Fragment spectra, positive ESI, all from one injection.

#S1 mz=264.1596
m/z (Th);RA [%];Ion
56.9596;1;
57.0703;1;
59.0608;2;
68.0965;2;
71.0858;10;C5H11+ (*CCCCC)
86.0965;3;
87.1034;2;
91.8888;3;
99.0806;5;C6H11O+ (*C(=O)CCCCC)
105.0699;2;
107.0857;2;
120.0811;100;C8H10N+ phenylalanine immonium
121.0651;2;
121.0845;7;
126.8505;2;
128.9539;8;
149.0597;2;C9H9O2+ (*C(Cc1ccccc1)C(=O)O)
166.0865;69;C9H12NO2+ (*NC(Cc1ccccc1)C(=O)O)
167.0898;6;
218.1539;4;C14H20NO+ loss of CH2O2
218.9843;3;
264.1591;2;C15H22NO3+ precursor
ID: Level 2: Phe-C6:0 | C15H21NO3 | [M+H]+ | CCCCCC(=O)NC(Cc1ccccc1)C(=O)O. Retention 4.0 min.

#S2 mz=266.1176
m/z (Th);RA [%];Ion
51.0539;6;
81.0700;9;C6H9+ loss of C11H7NO2
90.9766;8;
91.0543;14;C7H7+ loss of C10H9NO2
95.0856;13;C7H11+ loss of C10H5NO2
96.9149;7;
97.1015;8;
119.0858;9;C9H11+ loss of C8H5NO2
120.0813;8;C8H10N+ loss of C9H6O2
123.0806;16;C8H11O+ loss of C9H5NO
126.1615;7;
175.0630;25;C10H9NO2+•
175.1478;9;
220.1123;30;C16H14N+ loss of CH2O2
221.0961;18;C16H13O+ loss of CH3NO
221.1531;10;
229.0025;7;
248.1071;100;C17H14NO+ loss of H2O
249.1106;20;
250.1785;11;
266.1176;66;C17H16NO2+ precursor
ID: Ion formula C17H16NO2+; adduct and structure open. Retention 4.3 min.

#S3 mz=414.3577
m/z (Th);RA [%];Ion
57.0704;1;C4H9+
67.0545;1;C5H7+
69.0702;3;C5H9+
71.0858;1;C5H11+
81.0701;2;C6H9+
83.0857;2;C6H11+
86.0965;100;C5H12N+
87.0999;6;
89.0597;2;
95.0855;2;C7H11+
109.1014;1;C8H13+
119.0858;5;
121.1014;2;C9H13+
132.1022;100;C6H14NO2+
133.1055;7;
135.1170;1;C10H15+
271.1541;1;
346.2401;2;
350.3420;6;C23H44NO+ loss of CH2O2 + H2O
351.3445;2;
378.3364;1;
396.3473;12;C24H46NO3+ loss of H2O
397.3510;5;
ID: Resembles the [M+H]+ spectrum of 3-hydroxyhexadecanoyl leucine (CCCCCCCCCCCCCC(O)CC(=O)NC(CC(C)C)C(=O)O, m/z 386.3265); the precursor differs by +C2H4. Likely C24H47NO4, observed as [M+H]+. Likely change: C2H4 more (chain two carbons longer, or two methyls). Retention 6.0 min.

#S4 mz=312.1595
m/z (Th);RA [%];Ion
56.9540;2;
81.0701;7;C6H9+
83.0856;3;
90.9765;3;
91.8894;5;
95.0856;5;C7H11+
99.8541;3;
101.0597;4;
107.0492;35;C7H7O+
109.1013;4;
119.0857;4;
119.8323;4;
121.0650;100;C8H9O+ loss of C11H13NO2
121.1013;5;C9H13+ loss of C10H9NO3
122.0684;11;
145.0651;3;
147.0808;38;C10H11O+ loss of C9H11NO2
148.0759;41;C9H10NO+ loss of C10H12O2
149.0600;49;C9H9O2+ loss of C10H13NO
150.0633;6;
160.9629;3;
163.0757;5;C10H11O2+ loss of C9H11NO
164.1072;74;C10H14NO+ loss of C9H8O2
165.1106;9;
186.9036;4;
222.8938;3;
248.8999;4;
295.1333;3;
312.1596;57;C19H22NO3+ precursor
ID: Ion formula C19H22NO3+; adduct and structure open. Retention 3.9 min.

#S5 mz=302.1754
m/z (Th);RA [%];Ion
67.0546;1;
69.0702;3;C5H9+
84.0809;4;C5H10N+
85.0887;1;
86.0966;20;C5H12N+
87.0999;1;
90.9767;1;
95.0492;1;
95.0857;1;
109.1015;1;
112.0759;25;C6H10NO+ loss of C12H14O2
113.0791;1;
123.0443;31;C7H7O2+ loss of C11H17NO
124.0480;3;
133.0652;2;C9H9O+ loss of C9H15NO2
138.0919;2;C8H12NO+ loss of C10H12O2
149.0598;4;C9H9O2+ loss of C9H15NO
157.0651;1;
161.0600;2;C10H9O2+ loss of C8H15NO
164.1071;2;C10H14NO+ loss of C8H10O2
165.0548;2;C9H9O3+ loss of C9H15N
171.0806;2;C12H11O+ loss of C6H13NO2
175.0758;1;C11H11O2+ loss of C7H13NO
179.1309;9;C11H17NO+•
180.1025;1;
180.1385;2;C11H18NO+ loss of C7H6O2
181.0648;1;
188.0709;2;C11H10NO2+ loss of C7H14O
189.0916;4;C12H13O2+ loss of C6H11NO
199.0756;2;C13H11O2+ loss of C5H13NO
200.0794;1;
216.0735;1;
217.0863;4;C13H13O3+ loss of C5H11N
243.1494;6;
257.1285;1;
302.1753;100;C18H24NO3+ precursor
ID: C18H24NO3+; most likely C18H23NO3 as [M+H]+. No structure assigned. Retention 4.0 min.
Chance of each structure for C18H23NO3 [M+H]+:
- 0.19 O=C(C=CC=CCCc1ccc(O)c(O)c1)N1CCCCC1 (in silico)
- 0.81 something else

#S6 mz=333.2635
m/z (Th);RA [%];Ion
55.0547;7;C4H7+
67.0546;40;C5H7+
69.0702;12;C5H9+
81.0701;58;C6H9+
83.0857;9;C6H11+
85.1013;14;C6H13+
91.8877;9;
93.0700;11;C7H9+
95.0857;54;C7H11+
97.0650;14;C6H9O+
105.0699;9;C8H9+
107.0856;11;C8H11+
109.1012;30;C8H13+
113.0598;10;C6H9O2+
113.0962;24;C7H13O+
119.0860;7;C9H11+
121.1014;18;C9H13+
123.1169;28;C9H15+
131.0860;8;C10H11+
133.1015;15;C10H13+
137.1328;15;C10H17+ loss of C8H20O5
139.1126;9;C9H15O+ loss of C9H22O4
141.1280;7;C9H17O+ loss of C9H20O4
147.1171;16;C11H15+ loss of C7H22O5
149.1328;22;C11H17+ loss of C7H20O5
151.1485;9;C11H19+ loss of C7H18O5
159.1170;13;C12H15+ loss of C6H22O5
165.1277;7;C11H17O+ loss of C7H20O4
173.1328;12;C13H17+ loss of C5H20O5
195.1390;9;
208.1335;10;
243.2108;12;C18H27+ loss of H10O5
261.2217;21;C18H29O+ loss of H8O4
279.2321;100;C18H31O2+ loss of 3 H2O
280.2349;25;
297.2424;8;C18H33O3+ loss of 2 H2O
ID: C18H37O5+; most likely C18H36O5 as [M+H]+. No structure assigned. Likely class: Fatty Acyls. Retention 4.0 min.
Chance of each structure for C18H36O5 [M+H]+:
- 0.05 CCCCCC(O)C(O)CC(O)CCCCCCCCC(=O)O (in silico)
- 0.04 9,10,13-trihydroxystearic acid, CCCCCC(O)CCC(O)C(O)CCCCCCCC(=O)O
- 0.03 9,12,13-trihydroxyoctadecanoic acid, CCCCCC(O)C(O)CCC(O)CCCCCCCC(=O)O (in silico)
- 0.88 something else

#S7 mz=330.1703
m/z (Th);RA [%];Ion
51.0592;1;
60.0450;2;
62.0046;2;
71.0857;2;
83.0857;2;
86.0965;3;
90.9768;2;
95.0855;4;
101.0601;2;
107.0494;10;C7H7O+
107.0856;3;
109.1014;5;C8H13+
119.0859;2;
121.0651;94;C8H9O+
121.1014;3;
122.0685;8;
125.0605;2;
133.0653;3;
147.0808;73;C10H11O+ loss of C9H13NO3
147.1171;2;
148.0843;9;
149.0600;100;C9H9O2+ loss of C10H15NO2
150.0634;7;
169.8519;2;
188.0710;7;C11H10NO2+ loss of C8H14O2
238.2043;2;
258.1130;4;
295.1334;15;C19H19O3+ loss of H2O + NH3
296.1372;3;
327.3564;3;
ID: C19H24NO4+; most likely C19H20O4 as [M+NH4]+. No structure assigned. Retention 4.0 min.
Chance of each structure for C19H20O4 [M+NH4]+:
- 0.21 O=C(CCc1cccc(O)c1)CC(=O)CCc1cccc(O)c1 (in silico)
- 0.79 something else

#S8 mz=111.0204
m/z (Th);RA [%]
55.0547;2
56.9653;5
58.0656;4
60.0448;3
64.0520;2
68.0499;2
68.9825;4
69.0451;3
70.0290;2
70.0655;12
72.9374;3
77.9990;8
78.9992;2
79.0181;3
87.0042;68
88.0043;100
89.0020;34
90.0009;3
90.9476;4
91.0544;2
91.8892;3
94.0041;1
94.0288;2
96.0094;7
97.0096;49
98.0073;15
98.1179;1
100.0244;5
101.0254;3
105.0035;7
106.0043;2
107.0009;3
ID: Unassigned. Retention 5.5 min.

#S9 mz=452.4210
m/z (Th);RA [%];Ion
58.0656;6;C3H8N+
67.0547;3;
69.0701;2;
72.0812;3;
81.0702;8;C6H9+
83.0493;3;
83.0858;3;
89.0597;3;
93.0700;3;
95.0857;8;C7H11+
100.0758;17;C5H10NO+
107.0858;4;C8H11+
109.1014;10;C8H13+
114.0916;9;C6H12NO+
133.1015;4;
135.1174;5;C10H15+
145.1015;3;
147.1174;5;C11H15+
149.1326;5;C11H17+
171.1492;4;C9H19N2O+
175.1481;2;
188.1764;3;
189.1639;2;
197.1904;3;
201.1644;4;C15H21+
213.1645;3;
255.2102;3;
262.2549;3;
322.3106;100;C21H40NO+ loss of C6H14N2O
323.3137;24;
362.9431;2;
365.3200;17;
381.3145;3;
383.3307;17;
401.3415;5;
452.4213;55;C27H54N3O2+ precursor
ID: C27H54N3O2+; most likely C27H53N3O2 as [M+H]+. No structure assigned. Retention 5.0 min.

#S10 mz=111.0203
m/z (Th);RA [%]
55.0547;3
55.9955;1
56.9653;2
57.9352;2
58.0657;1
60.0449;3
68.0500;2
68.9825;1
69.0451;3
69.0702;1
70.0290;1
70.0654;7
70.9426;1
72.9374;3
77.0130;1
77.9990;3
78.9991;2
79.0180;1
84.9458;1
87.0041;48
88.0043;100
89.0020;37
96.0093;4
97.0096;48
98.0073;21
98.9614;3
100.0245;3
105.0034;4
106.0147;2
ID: No confident match or formula. Retention 5.8 min.

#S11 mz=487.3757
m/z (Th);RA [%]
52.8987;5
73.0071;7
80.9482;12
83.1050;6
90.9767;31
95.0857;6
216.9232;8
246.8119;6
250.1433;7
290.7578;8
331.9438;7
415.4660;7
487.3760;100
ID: Unknown. Retention 5.7 min.

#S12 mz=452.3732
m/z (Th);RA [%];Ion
67.0546;6;C5H7+
69.0701;3;
81.0701;14;C6H9+
83.0858;6;C6H11+
95.0857;14;C7H11+
105.0701;6;C8H9+
107.0857;9;C8H11+
109.1014;10;C8H13+
119.0859;8;C9H11+
121.1014;10;C9H13+
123.0802;4;
123.1169;7;C9H15+
131.8342;3;
133.1015;8;C10H13+
135.1172;15;C10H15+
139.1123;3;
147.1171;11;C11H15+
149.1327;8;C11H17+
159.1169;5;C12H15+
161.1324;11;C12H17+
175.1485;8;C13H19+
189.1644;8;C14H21+
203.1795;6;C15H23+
215.1795;13;C16H23+
221.1531;5;C14H21O2+
228.9349;3;
229.1952;7;C17H25+
237.1854;7;C15H25O2+
243.2107;12;C18H27+
263.2013;5;C17H27O2+ loss of C10H23NO2
289.2170;3;
317.2491;3;
324.9396;4;
381.3166;4;C27H41O+ loss of H9NO3
399.3259;100;C27H43O2+ loss of 2 H2O + NH3
400.3294;34;
ID: C27H50NO4+; most likely C27H46O4 as [M+NH4]+. No structure assigned. Likely class: Steroids and steroid derivatives. Retention 5.8 min.
Chance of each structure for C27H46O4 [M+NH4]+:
- 0.29 3beta,7beta-Dihydroxy-5beta-cholestan-26-oic acid, CC(CCCC(C)C1CCC2C3C(O)CC4CC(O)CCC4(C)C3CCC12C)C(=O)O
- 0.10 3beta,12alpha-Dihydroxy-5beta-cholestan-26-oic acid, CC(CCCC(C)C1CCC2C3CCC4CC(O)CCC4(C)C3CC(O)C12C)C(=O)O
- 0.61 something else

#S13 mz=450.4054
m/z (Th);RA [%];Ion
50.0446;2;
57.0705;2;
58.0657;3;
67.0546;4;C5H7+
69.0703;3;
70.0456;1;
72.0811;3;
81.0701;8;C6H9+
83.0857;3;
93.0700;3;
95.0856;8;C7H11+
97.0650;2;
98.9845;2;
100.0758;33;C5H10NO+
107.0857;4;C8H11+
109.1014;4;C8H13+
112.1124;3;
114.0917;10;C6H12NO+
119.0857;2;
121.1013;2;
123.1173;2;
133.0355;2;
133.1017;2;
135.1174;2;
137.1324;2;
144.8594;2;
149.0964;2;
171.1494;4;C9H19N2O+
188.1763;3;
244.1923;2;
246.9450;2;
320.2949;100;C21H38NO+ loss of C6H14N2O
321.2984;22;
322.3013;2;
334.3113;3;
450.4060;53;C27H52N3O2+ precursor
ID: C27H52N3O2+; most likely C27H51N3O2 as [M+H]+. No structure assigned. Retention 4.8 min.

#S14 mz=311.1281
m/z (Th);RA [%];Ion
53.0334;5;
59.0497;6;C3H7O+
67.0546;5;C5H7+
69.0703;5;C5H9+
81.0703;7;C6H9+
93.0701;5;C7H9+
95.0856;5;C7H11+
107.0492;35;C7H7O+
108.0446;7;
121.0650;100;C8H9O+ loss of C11H10O3
121.1015;6;C9H13+ loss of C10H6O4
122.0685;10;
133.0650;8;C9H9O+ loss of C10H10O3
145.0652;9;C10H9O+ loss of C9H10O3
149.0599;67;C9H9O2+ loss of C10H10O2
150.0635;5;
156.0119;10;
156.0770;8;
163.0752;35;C10H11O2+ loss of C9H8O2
164.0791;5;
248.9013;6;
294.1212;5;
311.1282;19;C19H19O4+ precursor
ID: Ion formula C19H19O4+; adduct and structure open. Likely class: Diarylheptanoids. Retention 3.9 min.

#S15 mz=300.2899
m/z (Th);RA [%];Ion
55.0548;18;C4H7+
57.0340;12;C3H5O+
57.0704;41;C4H9+
67.0546;14;C5H7+
69.0702;47;C5H9+
71.0859;19;C5H11+
81.0700;37;C6H9+
83.0856;79;C6H11+
85.1012;10;C6H13+
89.0598;26;
93.0699;16;C7H9+
95.0857;43;C7H11+
96.9219;9;
97.0649;25;C6H9O+
97.1012;60;C7H13+
99.0442;9;C5H7O2+
100.0759;26;C5H10NO+
107.0856;20;C8H11+ loss of C10H27NO2
109.1014;23;C8H13+ loss of C10H25NO2
111.0807;12;C7H11O+ loss of C11H27NO
111.1170;37;C8H15+ loss of C10H23NO2
114.0918;9;C6H12NO+ loss of C12H26O
121.1016;22;C9H13+ loss of C9H25NO2
123.1171;10;C9H15+ loss of C9H23NO2
128.1072;19;C7H14NO+ loss of C11H24O
135.1172;21;C10H15+ loss of C8H23NO2
137.1330;10;C10H17+ loss of C8H21NO2
149.1328;27;C11H17+ loss of C7H21NO2
163.1485;11;C12H19+ loss of C6H19NO2
164.9303;19;
186.9123;26;
247.2424;41;C18H31+ loss of 2 H2O + NH3
265.2523;35;C18H33O+ loss of H2O + NH3
266.2567;9;
282.2792;100;C18H36NO+ loss of H2O
283.2831;28;
ID: Ion formula C18H38NO2+; adduct and structure open. Likely class: Fatty Acyls. Retention 5.4 min.

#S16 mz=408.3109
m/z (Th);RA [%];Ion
81.0700;9;C6H9+
84.0809;5;
93.0700;5;C7H9+
95.0855;10;C7H11+
107.0857;8;C8H11+
109.1014;7;C8H13+
119.0857;5;C9H11+
121.1014;8;C9H13+
133.1016;6;C10H13+
135.1172;12;C10H15+
145.1014;6;C11H13+
147.1171;8;C11H15+
149.1327;7;C11H17+
159.1169;6;C12H15+
161.1326;9;C12H17+
175.1483;7;C13H19+
187.1485;4;C14H19+
189.1642;5;C14H21+
195.1384;6;C12H19O2+
213.1640;9;C16H21+ loss of C8H21NO4
215.1797;11;C16H23+ loss of C8H19NO4
221.1536;8;C14H21O2+ loss of C10H21NO2
243.2113;4;C18H27+ loss of C6H15NO4
247.1692;7;C16H23O2+ loss of C8H19NO2
261.1848;7;C17H25O2+ loss of C7H17NO2
319.2423;11;C24H31+ loss of H11NO4
321.2580;5;
337.2528;44;C24H33O+ loss of H9NO3
338.2561;14;
339.2692;10;
355.2634;100;C24H35O2+ loss of 2 H2O + NH3
356.2668;26;
357.2791;76;
373.2738;35;C24H37O3+ loss of H2O + NH3
374.2769;11;
408.3108;7;C24H42NO4+ precursor
ID: Ion formula C24H42NO4+; adduct and structure open. Likely class: Steroids and steroid derivatives. Retention 5.0 min.

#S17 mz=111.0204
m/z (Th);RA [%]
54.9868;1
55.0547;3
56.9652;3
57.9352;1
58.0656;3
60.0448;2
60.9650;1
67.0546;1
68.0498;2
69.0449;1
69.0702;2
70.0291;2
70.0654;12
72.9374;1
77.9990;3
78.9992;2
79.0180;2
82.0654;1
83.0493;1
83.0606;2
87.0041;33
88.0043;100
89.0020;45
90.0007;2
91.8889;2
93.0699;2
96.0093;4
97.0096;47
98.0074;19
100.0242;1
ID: Unknown. Retention 6.0 min.

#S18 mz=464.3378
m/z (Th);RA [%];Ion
69.0703;10;C5H9+
75.0443;8;C3H7O2+
77.9057;6;
81.0701;8;C6H9+
93.0700;7;C7H9+
95.0857;9;C7H11+
99.0443;7;C5H7O2+
123.0444;7;C7H7O2+
136.0761;100;C8H10NO+
149.0965;15;C10H13O+
152.9916;7;
165.0549;67;C9H9O3+
166.0579;10;
170.0602;6;C11H8NO+
182.0815;98;C9H12NO3+
189.1281;21;C13H17O+
446.3271;8;C27H44NO4+ loss of H2O
ID: C27H46NO5+; most likely C27H45NO5 as [M+H]+. No structure assigned. Likely class: Carboxylic acids and derivatives. Retention 5.5 min.
